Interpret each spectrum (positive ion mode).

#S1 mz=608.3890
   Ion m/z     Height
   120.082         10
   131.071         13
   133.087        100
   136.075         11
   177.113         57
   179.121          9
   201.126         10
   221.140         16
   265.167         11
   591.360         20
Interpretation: Best structure, with high confidence: HO-PEG13-OH, OCCOCCOCCOCCOCCOCCOCCOCCOCCOCCOCCOCCOCCO (C26H54O14, [M+NH4]+). Likely class: Organooxygen compounds. (p = 1.00). Retention time: 4.1 min.
Annotated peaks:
- 591.360 = C26H55O14+ loss of NH3
- 201.126 = C14H17O+
- 177.113 = C8H17O4+
- 133.087 = C6H13O3+
- 131.071 = C6H11O3+
Structure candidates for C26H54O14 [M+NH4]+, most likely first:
- HO-PEG13-OH, OCCOCCOCCOCCOCCOCCOCCOCCOCCOCCOCCOCCOCCO: 1.00
- none of these: 0.00

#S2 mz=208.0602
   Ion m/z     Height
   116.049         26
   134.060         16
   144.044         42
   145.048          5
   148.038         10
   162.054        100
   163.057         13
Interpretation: C10H10NO4+; most likely C10H9NO4 as [M+H]+. No structure assigned. Likely class: Indoles and derivatives. (p = 1.00). Retention time: 2.1 min.
Annotated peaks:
- 162.054 = C9H8NO2+ loss of CH2O2
- 148.038 = C8H6NO2+ loss of C2H4O2
- 144.044 = C9H6NO+ loss of CH2O2 + H2O
- 134.060 = C8H8NO+ loss of C2H2O3
- 116.049 = C8H6N+ loss of C2H4O4
Structure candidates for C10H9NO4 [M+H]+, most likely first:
- 2-(7-hydroxy-2-oxo-1,3-dihydroindol-3-yl)acetic acid, O=C(O)CC1C(=O)Nc2c(O)cccc21: 0.14
- 2-(6-hydroxy-2-oxo-1,3-dihydroindol-3-yl)acetic acid, O=C(O)CC1C(=O)Nc2cc(O)ccc21: 0.05
- 2-(5-hydroxy-2-oxo-1,3-dihydroindol-3-yl)acetic acid, O=C(O)CC1C(=O)Nc2ccc(O)cc21 (in silico): 0.03
- none of these: 0.78

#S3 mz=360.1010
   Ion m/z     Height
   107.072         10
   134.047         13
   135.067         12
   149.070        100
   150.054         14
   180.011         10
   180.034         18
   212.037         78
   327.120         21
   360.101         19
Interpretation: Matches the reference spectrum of Omeprazole sulfide 5-carboxylic acid. Formula C17H17N3O4S, ion [M+H]+, structure COc1ccc2[nH]c(SCc3ncc(C(=O)O)c(OC)c3C)nc2c1. Retention time: 3.6 min.
Annotated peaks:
- 360.101 = precursor
- 212.037 = C9H10NO3S+ loss of C8H8N2O
- 180.034 = C5H10NO4S+ loss of C12H8N2
- 150.054 = C8H8NO2+
- 149.070 = C8H9N2O+

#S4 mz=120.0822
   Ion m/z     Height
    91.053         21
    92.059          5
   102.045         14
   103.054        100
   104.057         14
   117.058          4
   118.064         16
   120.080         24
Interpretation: The ion is C8H10N+. Possibly formed in the source. (p = 0.92). Retention time: 0.5 min.
Annotated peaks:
- 120.080 = precursor
- 103.054 = C8H7+ loss of NH3
- 91.053 = C7H7+ loss of CH3N

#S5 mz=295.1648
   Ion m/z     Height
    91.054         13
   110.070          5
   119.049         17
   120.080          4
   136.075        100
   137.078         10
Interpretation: [M+H]+ of C15H22N2O4: H-Tyr-Leu-OH, CC(C)CC(NC(=O)C(N)Cc1ccc(O)cc1)C(=O)O, or an isomer much like it. Likely class: Carboxylic acids and derivatives. (p = 0.91). Retention time: 1.6 min.
Annotated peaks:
- 136.075 = C8H10NO+ loss of C7H13NO3
- 120.080 = C8H10N+ loss of C7H13NO4
- 119.049 = C8H7O+ loss of C7H16N2O3
- 91.054 = C7H7+
Structure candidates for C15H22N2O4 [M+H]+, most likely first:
- H-Tyr-Leu-OH, CC(C)CC(NC(=O)C(N)Cc1ccc(O)cc1)C(=O)O: 0.39
- H-Tyr-Ile-OH, CCC(C)C(NC(=O)C(N)Cc1ccc(O)cc1)C(=O)O: 0.09
- none of these: 0.52

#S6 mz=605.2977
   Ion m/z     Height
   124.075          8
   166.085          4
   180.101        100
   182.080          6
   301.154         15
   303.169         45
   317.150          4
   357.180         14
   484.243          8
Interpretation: C33H41N4O7+; most likely C33H40N4O7 as [M+H]+. No structure assigned. Likely class: Tetrapyrroles and derivatives. (p = 0.93). Retention time: 5.8 min.
Annotated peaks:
- 301.154 = C17H21N2O3+
- 182.080 = C9H12NO3+
- 180.101 = C10H14NO2+
- 124.075 = C7H10NO+

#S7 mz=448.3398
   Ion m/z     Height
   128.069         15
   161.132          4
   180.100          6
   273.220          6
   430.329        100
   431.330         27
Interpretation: The ion is C27H46NO4+. Likely class: Steroids and steroid derivatives. (p = 1.00). Retention time: 5.5 min.
Annotated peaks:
- 430.329 = C27H44NO3+ loss of H2O
- 273.220 = C19H29O+ loss of C8H17NO3
- 180.100 = C10H14NO2+
- 161.132 = C12H17+
- 128.069 = C6H10NO2+

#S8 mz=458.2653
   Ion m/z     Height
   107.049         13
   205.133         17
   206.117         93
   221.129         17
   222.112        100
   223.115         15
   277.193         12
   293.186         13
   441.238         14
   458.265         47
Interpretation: C25H36N3O5+; most likely C25H35N3O5 as [M+H]+. No structure assigned. Likely class: Phenols. (p = 0.96). Retention time: 3.4 min.
Annotated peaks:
- 458.265 = precursor
- 441.238 = C25H33N2O5+ loss of NH3
- 293.186 = C16H25N2O3+ loss of C9H11NO2
- 222.112 = C12H16NO3+
- 221.129 = C12H17N2O2+
- 206.117 = C12H16NO2+
- 205.133 = C12H17N2O+
- 107.049 = C7H7O+

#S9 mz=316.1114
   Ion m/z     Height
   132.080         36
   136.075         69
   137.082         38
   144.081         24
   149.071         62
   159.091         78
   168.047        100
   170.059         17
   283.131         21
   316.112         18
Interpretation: [M+H]+ of C16H17N3O2S. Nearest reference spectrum Omeprazole 4-desmethylthioether, c1[nH]c(CSc2nc3cc(OC)ccc3[nH]2)c(C)c(=O)c1C; the fit is partial, so an isomer is as likely. (Benzimidazoles). Retention time: 3.7 min.
Annotated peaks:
- 316.112 = precursor
- 168.047 = C8H10NOS+ loss of C8H8N2O
- 149.071 = C8H9N2O+ loss of C8H9NOS
- 136.075 = C8H10NO+ loss of C8H8N2OS

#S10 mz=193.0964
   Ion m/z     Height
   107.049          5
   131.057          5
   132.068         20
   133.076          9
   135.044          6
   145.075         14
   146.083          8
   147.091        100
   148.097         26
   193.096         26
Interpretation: C10H13N2O2+; most likely C10H12N2O2 as [M+H]+. No structure assigned. (p = 0.95). Retention time: 2.7 min.
Annotated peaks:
- 193.096 = precursor
- 147.091 = C9H11N2+ loss of CH2O2
- 145.075 = C9H9N2+ loss of CH4O2
- 135.044 = C8H7O2+ loss of C2H6N2
- 133.076 = C8H9N2+ loss of C2H4O2
- 107.049 = C7H7O+ loss of C3H6N2O

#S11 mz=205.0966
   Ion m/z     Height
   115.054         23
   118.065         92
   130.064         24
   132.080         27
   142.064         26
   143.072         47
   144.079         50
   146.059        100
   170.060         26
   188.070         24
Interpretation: Putatively Tryptophan (C11H12N2O2, [M+H]+): NC(Cc1c[nH]c2ccccc12)C(=O)O. Compound class: Indoles and derivatives. Retention time: 0.9 min.
Annotated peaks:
- 188.070 = C11H10NO2+ loss of NH3
- 170.060 = C11H8NO+ loss of H2O + NH3
- 146.059 = C9H8NO+ loss of C2H5NO
- 144.079 = C10H10N+ loss of CH3NO2
- 142.064 = C10H8N+ loss of CH5NO2
- 132.080 = C9H10N+ loss of C2H3NO2
- 130.064 = C9H8N+ indolylmethyl (quinolinium)
- 118.065 = C8H8N+ loss of C3H5NO2
- 115.054 = C9H7+ loss of C2H6N2O2

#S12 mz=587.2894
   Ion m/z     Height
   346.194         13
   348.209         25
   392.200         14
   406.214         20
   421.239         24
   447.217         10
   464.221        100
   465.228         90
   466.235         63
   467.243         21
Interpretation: C33H39N4O6+; most likely C33H38N4O6 as [M+H]+. No structure assigned. Likely class: Tetrapyrroles and derivatives. (p = 0.98). Retention time: 6.0 min.
Annotated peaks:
- 447.217 = C28H31O5+ loss of C5H8N4O
Structure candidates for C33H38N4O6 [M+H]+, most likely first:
- C=CC1=C(C)C(Cc2[nH]c(C=c3[nH]c(=CC4=NC(=O)C(C)C4=CC)c(C)c3CCC(=O)O)c(CCC(=O)O)c2C)NC1=O: 0.22
- none of these: 0.78

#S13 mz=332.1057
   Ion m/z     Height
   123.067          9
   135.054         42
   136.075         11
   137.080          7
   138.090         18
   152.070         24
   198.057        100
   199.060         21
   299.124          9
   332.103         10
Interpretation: C16H18N3O3S+; most likely C16H17N3O3S as [M+H]+. No structure assigned. Likely class: Benzimidazoles. (p = 0.95). Retention time: 2.9 min.
Annotated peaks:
- 332.103 = precursor
- 198.057 = C9H12NO2S+ loss of C7H6N2O
- 152.070 = C8H10NO2+ loss of C8H8N2OS
- 138.090 = C8H12NO+ loss of C8H6N2O2S
- 136.075 = C8H10NO+ loss of C8H8N2O2S
- 135.054 = C7H7N2O+ loss of C9H11NO2S
Structure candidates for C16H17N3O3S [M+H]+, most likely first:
- COc1c(CO)cnc(CSc2nc3ccc(O)cc3[nH]2)c1C (in silico): 0.15
- COc1c(C)cnc(CSc2nc3ccc(O)cc3[nH]2)c1OC: 0.08
- none of these: 0.77

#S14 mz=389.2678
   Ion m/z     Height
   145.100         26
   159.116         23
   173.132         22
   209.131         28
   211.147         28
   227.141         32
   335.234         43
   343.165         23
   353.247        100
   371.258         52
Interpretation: The ion is C24H37O4+. Likely class: Steroids and steroid derivatives. (p = 1.00). Retention time: 6.1 min.
Annotated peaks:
- 371.258 = C24H35O3+ loss of H2O
- 353.247 = C24H33O2+ loss of 2 H2O
- 335.234 = C24H31O+ loss of 3 H2O
- 227.141 = C16H19O+ loss of C8H18O3
- 211.147 = C16H19+ loss of C8H18O4
- 209.131 = C16H17+ loss of C8H20O4
- 173.132 = C13H17+
- 159.116 = C12H15+
- 145.100 = C11H13+

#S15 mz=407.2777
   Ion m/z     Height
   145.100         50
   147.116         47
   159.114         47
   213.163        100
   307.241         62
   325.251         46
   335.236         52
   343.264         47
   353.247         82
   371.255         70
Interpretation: Level 2: 3-alpha-7-beta-12-keto | C24H38O5 | [M+H]+ | CC(CCC(=O)O)C1CCC2C3C(O)CC4CC(O)CCC4(C)C3CC(=O)C12C. (Steroids and steroid derivatives). Retention time: 5.5 min.
Annotated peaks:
- 371.255 = C24H35O3+ loss of 2 H2O
- 353.247 = C24H33O2+ loss of 3 H2O
- 343.264 = C23H35O2+ loss of CH2O2 + H2O
- 335.236 = C24H31O+ loss of H8O4
- 325.251 = C23H33O+ loss of CH6O4
- 307.241 = C23H31+ loss of CH8O5
- 213.163 = C16H21+ loss of C8H18O5
- 147.116 = C11H15+
- 145.100 = C11H13+

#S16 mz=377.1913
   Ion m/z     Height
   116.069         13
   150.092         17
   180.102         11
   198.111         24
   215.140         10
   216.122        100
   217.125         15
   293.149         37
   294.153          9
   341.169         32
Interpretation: C16H29N2O8+; most likely C16H28N2O8 as [M+H]+. No structure assigned. Likely class: Carboxylic acids and derivatives. (p = 0.95). Retention time: 0.7 min.
Annotated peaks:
- 341.169 = C16H25N2O6+ loss of 2 H2O
- 293.149 = C15H21N2O4+ loss of CH8O4
- 216.122 = C10H18NO4+ loss of C6H11NO4
- 215.140 = C10H19N2O3+ loss of C6H10O5
- 198.111 = C10H16NO3+ loss of C6H13NO5
- 180.102 = C10H14NO2+ loss of C6H15NO6
- 150.092 = C9H12NO+
- 116.069 = C5H10NO2+
Structure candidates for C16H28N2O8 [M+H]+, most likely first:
- CC(C)C(NCC(=O)C(O)C(O)C(O)CO)C(=O)N1CCCC1C(=O)O (in silico): 0.14
- none of these: 0.86

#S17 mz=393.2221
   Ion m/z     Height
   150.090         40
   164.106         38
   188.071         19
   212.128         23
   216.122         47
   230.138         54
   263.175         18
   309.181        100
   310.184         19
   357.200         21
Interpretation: C17H33N2O8+; most likely C17H32N2O8 as [M+H]+. No structure assigned. Likely class: Carboxylic acids and derivatives. (p = 0.94). Retention time: 1.0 min.
Annotated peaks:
- 357.200 = C17H29N2O6+ loss of 2 H2O
- 309.181 = C16H25N2O4+ loss of CH8O4
- 263.175 = C15H23N2O2+ loss of C2H10O6
- 230.138 = C11H20NO4+ loss of C6H13NO4
- 216.122 = C10H18NO4+ loss of C7H15NO4
- 212.128 = C11H18NO3+ loss of C6H15NO5
- 188.071 = C11H10NO2+
- 164.106 = C10H14NO+
- 150.090 = C9H12NO+

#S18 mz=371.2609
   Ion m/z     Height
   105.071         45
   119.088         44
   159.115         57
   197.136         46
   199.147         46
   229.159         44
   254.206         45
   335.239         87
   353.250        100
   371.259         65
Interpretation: The ion is C24H35O3+. Likely class: Steroids and steroid derivatives. (p = 1.00). Retention time: 6.0 min.
Annotated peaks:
- 371.259 = precursor
- 353.250 = C24H33O2+ loss of H2O
- 335.239 = C24H31O+ loss of 2 H2O
- 229.159 = C16H21O+ loss of C8H14O2
- 199.147 = C15H19+ loss of C9H16O3
- 159.115 = C12H15+
- 105.071 = C8H9+

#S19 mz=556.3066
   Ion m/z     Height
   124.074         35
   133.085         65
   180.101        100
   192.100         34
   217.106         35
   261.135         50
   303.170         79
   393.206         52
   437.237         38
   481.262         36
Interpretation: No confident match or formula. Retention time: 4.7 min.

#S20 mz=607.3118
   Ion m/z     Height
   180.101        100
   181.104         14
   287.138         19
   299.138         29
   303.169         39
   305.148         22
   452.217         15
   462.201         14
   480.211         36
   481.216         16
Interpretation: C33H43N4O7+; most likely C33H42N4O7 as [M+H]+. No structure assigned. Likely class: Tetrapyrroles and derivatives. (p = 0.96). Retention time: 6.2 min.
Annotated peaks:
- 287.138 = C16H19N2O3+
- 180.101 = C10H14NO2+

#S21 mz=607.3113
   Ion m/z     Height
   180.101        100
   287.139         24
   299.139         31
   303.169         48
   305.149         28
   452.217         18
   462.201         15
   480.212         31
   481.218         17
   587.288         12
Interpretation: C33H43N4O7+; most likely C33H42N4O7 as [M+H]+. No structure assigned. Likely class: Tetrapyrroles and derivatives. (p = 0.96). Retention time: 6.2 min.
Annotated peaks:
- 481.218 = C28H33O7+ loss of C5H10N4
- 305.149 = C16H21N2O4+
- 299.139 = C17H19N2O3+
- 287.139 = C16H19N2O3+
- 180.101 = C10H14NO2+

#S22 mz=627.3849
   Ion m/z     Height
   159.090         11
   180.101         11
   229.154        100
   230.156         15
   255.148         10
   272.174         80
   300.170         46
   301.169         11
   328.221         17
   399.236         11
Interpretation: C33H51N6O6+; most likely C33H50N6O6 as [M+H]+. No structure assigned. Likely class: Polypeptides. (p = 0.94). Retention time: 5.5 min.
Annotated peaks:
- 301.169 = C21H21N2+
- 229.154 = C11H21N2O3+
- 180.101 = C10H14NO2+
- 159.090 = C10H11N2+

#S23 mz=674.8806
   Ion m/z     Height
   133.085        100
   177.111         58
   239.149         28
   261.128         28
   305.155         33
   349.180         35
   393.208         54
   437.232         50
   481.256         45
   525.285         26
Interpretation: No confident match or formula. Retention time: 4.9 min.

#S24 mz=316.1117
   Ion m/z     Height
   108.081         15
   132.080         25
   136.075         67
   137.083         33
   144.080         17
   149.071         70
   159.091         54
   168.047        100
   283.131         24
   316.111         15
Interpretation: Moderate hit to Omeprazole 4-desmethylthioether, c1(SCc2[nH]cc(C)c(=O)c2C)nc2cc(OC)ccc2[nH]1; C16H17N3O2S as [M+H]+. The formula is firmer than the structure. Class: Organoheterocyclic compounds / Benzimidazoles. Retention time: 3.7 min.
Annotated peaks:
- 316.111 = precursor
- 168.047 = C8H10NOS+ loss of C8H8N2O
- 149.071 = C8H9N2O+ loss of C8H9NOS
- 136.075 = C8H10NO+ loss of C8H8N2OS
- 108.081 = C7H10N+

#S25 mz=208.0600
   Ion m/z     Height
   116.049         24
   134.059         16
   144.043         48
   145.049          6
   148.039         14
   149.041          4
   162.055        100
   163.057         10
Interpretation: C10H10NO4+; most likely C10H9NO4 as [M+H]+. No structure assigned. Likely class: Indoles and derivatives. (p = 0.97). Retention time: 1.8 min.
Annotated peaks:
- 162.055 = C9H8NO2+ loss of CH2O2
- 148.039 = C8H6NO2+ loss of C2H4O2
- 144.043 = C9H6NO+ loss of CH2O2 + H2O
- 134.059 = C8H8NO+ loss of C2H2O3
- 116.049 = C8H6N+ loss of C2H4O4
Structure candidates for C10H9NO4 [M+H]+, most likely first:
- 2-(7-hydroxy-2-oxo-1,3-dihydroindol-3-yl)acetic acid, O=C(O)CC1C(=O)Nc2c(O)cccc21: 0.14
- 2-(6-hydroxy-2-oxo-1,3-dihydroindol-3-yl)acetic acid, O=C(O)CC1C(=O)Nc2cc(O)ccc21: 0.05
- 2-(5-hydroxy-2-oxo-1,3-dihydroindol-3-yl)acetic acid, O=C(O)CC1C(=O)Nc2ccc(O)cc21 (in silico): 0.03
- none of these: 0.78

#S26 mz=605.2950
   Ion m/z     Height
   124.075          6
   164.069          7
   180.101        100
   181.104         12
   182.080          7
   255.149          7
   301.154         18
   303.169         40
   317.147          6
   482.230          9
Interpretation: C33H41N4O7+; most likely C33H40N4O7 as [M+H]+. No structure assigned. Likely class: Tetrapyrroles and derivatives. (p = 0.91). Retention time: 5.8 min.
Annotated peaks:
- 301.154 = C17H21N2O3+
- 255.149 = C16H19N2O+
- 182.080 = C9H12NO3+
- 180.101 = C10H14NO2+
- 164.069 = C9H10NO2+
- 124.075 = C7H10NO+

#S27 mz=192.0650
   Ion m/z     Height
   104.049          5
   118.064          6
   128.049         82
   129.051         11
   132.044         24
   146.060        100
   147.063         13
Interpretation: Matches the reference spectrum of (2-oxo-2,3-dihydro-1H-indol-3-yl)acetic acid. Formula C10H9NO3, ion [M+H]+, structure O=C(O)CC1C(O)=Nc2ccccc21. (Organoheterocyclic compounds > Indoles and derivatives). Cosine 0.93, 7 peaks. Retention time: 2.9 min.
Annotated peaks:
- 146.060 = C9H8NO+ loss of CH2O2
- 132.044 = C8H6NO+ loss of C2H4O2
- 128.049 = C9H6N+ loss of CH2O2 + H2O
- 118.064 = C8H8N+ loss of C2H2O3
- 104.049 = C7H6N+ loss of C3H4O3

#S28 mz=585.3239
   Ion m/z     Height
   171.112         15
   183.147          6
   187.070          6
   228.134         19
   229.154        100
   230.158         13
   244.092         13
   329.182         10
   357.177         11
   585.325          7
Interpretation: C26H45N6O9+; most likely C26H44N6O9 as [M+H]+. No structure assigned. Likely class: Polypeptides. (p = 0.94). Retention time: 3.4 min.
Annotated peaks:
- 585.325 = precursor
- 357.177 = C15H25N4O6+
- 244.092 = C9H14N3O5+
- 229.154 = C11H21N2O3+
- 228.134 = C10H18N3O3+
- 171.112 = C8H15N2O2+

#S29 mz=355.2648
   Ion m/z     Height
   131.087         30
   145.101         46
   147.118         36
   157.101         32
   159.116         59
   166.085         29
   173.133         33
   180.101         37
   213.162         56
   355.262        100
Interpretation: The ion is C24H35O2+. (p = 0.92). Retention time: 6.0 min.
Annotated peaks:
- 355.262 = precursor
- 213.162 = C16H21+ loss of C8H14O2
- 173.133 = C13H17+ loss of C11H18O2
- 159.116 = C12H15+ loss of C12H20O2
- 157.101 = C12H13+ loss of C12H22O2
- 147.118 = C11H15+
- 145.101 = C11H13+
- 131.087 = C10H11+

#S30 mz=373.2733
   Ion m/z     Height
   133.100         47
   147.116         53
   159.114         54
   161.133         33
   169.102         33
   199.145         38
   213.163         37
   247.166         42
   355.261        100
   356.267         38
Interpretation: The ion is C24H37O3+. Likely class: Steroids and steroid derivatives. (p = 0.92). Retention time: 6.2 min.
Annotated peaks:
- 355.261 = C24H35O2+ loss of H2O
- 213.163 = C16H21+ loss of C8H16O3
- 169.102 = C13H13+
- 161.133 = C12H17+
- 147.116 = C11H15+
- 133.100 = C10H13+

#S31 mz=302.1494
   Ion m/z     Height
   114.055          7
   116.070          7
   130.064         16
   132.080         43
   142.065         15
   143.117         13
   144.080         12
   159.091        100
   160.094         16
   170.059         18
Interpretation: The ion is C16H20N3O3+. Likely class: Carboxylic acids and derivatives. (p = 1.00). Retention time: 3.2 min.
Annotated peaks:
- 170.059 = C11H8NO+ loss of C5H12N2O2
- 159.091 = C10H11N2+ loss of C6H9NO3
- 144.080 = C10H10N+ loss of C6H10N2O3
- 143.117 = C7H15N2O+ loss of C9H5NO2
- 142.065 = C10H8N+ loss of C6H12N2O3
- 132.080 = C9H10N+ loss of C7H10N2O3
- 130.064 = C9H8N+ loss of C7H12N2O3
- 116.070 = C5H10NO2+ loss of C11H10N2O
- 114.055 = C5H8NO2+ loss of C11H12N2O

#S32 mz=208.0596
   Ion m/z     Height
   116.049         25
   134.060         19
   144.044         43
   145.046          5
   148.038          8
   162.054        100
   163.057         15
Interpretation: C10H10NO4+; most likely C10H9NO4 as [M+H]+. No structure assigned. Likely class: Indoles and derivatives. (p = 1.00). Retention time: 2.0 min.
Annotated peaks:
- 162.054 = C9H8NO2+ loss of CH2O2
- 148.038 = C8H6NO2+ loss of C2H4O2
- 144.044 = C9H6NO+ loss of CH2O2 + H2O
- 134.060 = C8H8NO+ loss of C2H2O3
- 116.049 = C8H6N+ loss of C2H4O4
Structure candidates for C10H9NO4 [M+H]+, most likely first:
- 2-(7-hydroxy-2-oxo-1,3-dihydroindol-3-yl)acetic acid, O=C(O)CC1C(=O)Nc2c(O)cccc21: 0.14
- 2-(6-hydroxy-2-oxo-1,3-dihydroindol-3-yl)acetic acid, O=C(O)CC1C(=O)Nc2cc(O)ccc21: 0.05
- 2-(5-hydroxy-2-oxo-1,3-dihydroindol-3-yl)acetic acid, O=C(O)CC1C(=O)Nc2ccc(O)cc21 (in silico): 0.03
- none of these: 0.78

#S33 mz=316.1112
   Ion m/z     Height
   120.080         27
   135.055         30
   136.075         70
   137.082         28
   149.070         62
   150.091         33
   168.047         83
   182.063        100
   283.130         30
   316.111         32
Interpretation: C16H18N3O2S+; most likely C16H17N3O2S as [M+H]+. No structure assigned. Likely class: Benzimidazoles. (p = 0.98). Retention time: 3.6 min.
Annotated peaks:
- 316.111 = precursor
- 182.063 = C9H12NOS+ loss of C7H6N2O
- 168.047 = C8H10NOS+ loss of C8H8N2O
- 150.091 = C9H12NO+ loss of C7H6N2OS
- 149.070 = C8H9N2O+ loss of C8H9NOS
- 136.075 = C8H10NO+ loss of C8H8N2OS
- 135.055 = C7H7N2O+ loss of C9H11NOS
- 120.080 = C8H10N+ loss of C8H8N2O2S
Structure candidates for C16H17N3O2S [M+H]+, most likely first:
- 5-O-Desmethyl Omeprazole Sulfide, COc1c(C)cnc(CSc2nc3ccc(O)cc3[nH]2)c1C: 0.48
- Omeprazole 4-desmethylthioether, COc1ccc2nc(SCc3[nH]cc(C)c(=O)c3C)[nH]c2c1: 0.08
- none of these: 0.44

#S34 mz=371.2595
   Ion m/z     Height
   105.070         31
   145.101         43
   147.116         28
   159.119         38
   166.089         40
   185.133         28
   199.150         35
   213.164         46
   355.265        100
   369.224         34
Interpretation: Level 3: related to the [M+H-2H2O]+ ion of 6a,12a-Dihydroxylithocholic acid, CC(CCC(=O)O)C1CCC2C3CC(O)C4CC(O)CCC4(C)C3CC(O)C12C, with -H2 (-2.0157 Da). That gives C24H35O3+. Treat the relationship as a lead only. Retention time: 6.0 min.
Annotated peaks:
- 213.164 = C16H21+ loss of C8H14O3
- 185.133 = C14H17+ loss of C10H18O3
- 147.116 = C11H15+
- 145.101 = C11H13+
- 105.070 = C8H9+

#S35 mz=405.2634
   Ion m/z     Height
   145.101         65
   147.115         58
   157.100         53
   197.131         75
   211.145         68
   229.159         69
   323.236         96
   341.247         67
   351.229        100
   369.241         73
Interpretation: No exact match. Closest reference: Dehydrocholic acid, CC(CCC(=O)O)C1CCC2C3C(=O)CC4CC(=O)CCC4(C)C3CC(=O)C12C ([M+H]+ 403.2479), shifted by +2.0157 (+H2). That gives C24H36O5 ([M+H]+). Treat the relationship as a lead only. Retention time: 5.9 min.
Annotated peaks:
- 369.241 = C24H33O3+ loss of 2 H2O
- 351.229 = C24H31O2+ loss of 3 H2O
- 341.247 = C23H33O2+ loss of CH2O2 + H2O
- 323.236 = C23H31O+ loss of CH6O4
- 229.159 = C16H21O+ loss of C8H16O4
- 197.131 = C15H17+
- 157.100 = C12H13+
- 147.115 = C11H15+
- 145.101 = C11H13+

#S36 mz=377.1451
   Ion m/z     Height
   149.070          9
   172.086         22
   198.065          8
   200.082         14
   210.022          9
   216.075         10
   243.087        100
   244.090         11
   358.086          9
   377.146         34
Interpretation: Best structure, with high confidence: Riboflavin, Cc1cc2nc3c(=O)[nH]c(=O)nc-3n(CC(O)C(O)C(O)CO)c2cc1C (C17H20N4O6, [M+H]+). Likely class: Pteridines and derivatives. (p = 0.91). Retention time: 3.2 min.
Annotated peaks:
- 377.146 = precursor
- 216.075 = C11H10N3O2+ loss of C6H11NO4
- 200.082 = C11H10N3O+ loss of C6H11NO5
- 198.065 = C11H8N3O+ loss of C6H13NO5
- 172.086 = C10H10N3+
- 149.070 = C8H9N2O+
Structure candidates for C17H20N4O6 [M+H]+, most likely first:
- Riboflavin, Cc1cc2nc3c(=O)[nH]c(=O)nc-3n(CC(O)C(O)C(O)CO)c2cc1C: 0.91
- none of these: 0.09

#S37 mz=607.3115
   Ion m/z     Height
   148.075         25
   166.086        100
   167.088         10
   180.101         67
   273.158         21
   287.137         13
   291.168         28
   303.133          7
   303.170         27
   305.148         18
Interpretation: C33H43N4O7+; most likely C33H42N4O7 as [M+H]+. No structure assigned. Likely class: Tetrapyrroles and derivatives. (p = 0.94). Retention time: 6.4 min.
Annotated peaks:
- 303.170 = C17H23N2O3+
- 180.101 = C10H14NO2+
- 166.086 = C9H12NO2+
- 148.075 = C9H10NO+

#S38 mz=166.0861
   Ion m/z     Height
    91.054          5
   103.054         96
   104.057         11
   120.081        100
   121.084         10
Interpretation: Best structure, with high confidence: Phenylalanine, NC(Cc1ccccc1)C(=O)O (C9H11NO2, [M+H]+). Likely class: Carboxylic acids and derivatives. (p = 0.93). Retention time: 0.5 min.
Annotated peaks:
- 120.081 = C8H10N+ phenylalanine immonium
- 103.054 = C8H7+ loss of CH5NO2
- 91.054 = C7H7+ benzyl/tropylium
Structure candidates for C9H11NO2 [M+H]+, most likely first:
- Phenylalanine, NC(Cc1ccccc1)C(=O)O: 0.93
- none of these: 0.07

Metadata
The study covers: Homo sapiens, Rattus norvegicus
MS platform: maXis
Preparation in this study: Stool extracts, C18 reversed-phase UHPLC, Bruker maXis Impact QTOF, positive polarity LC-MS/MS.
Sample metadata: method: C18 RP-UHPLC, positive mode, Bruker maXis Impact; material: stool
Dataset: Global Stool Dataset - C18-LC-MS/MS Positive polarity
Tags: Stool
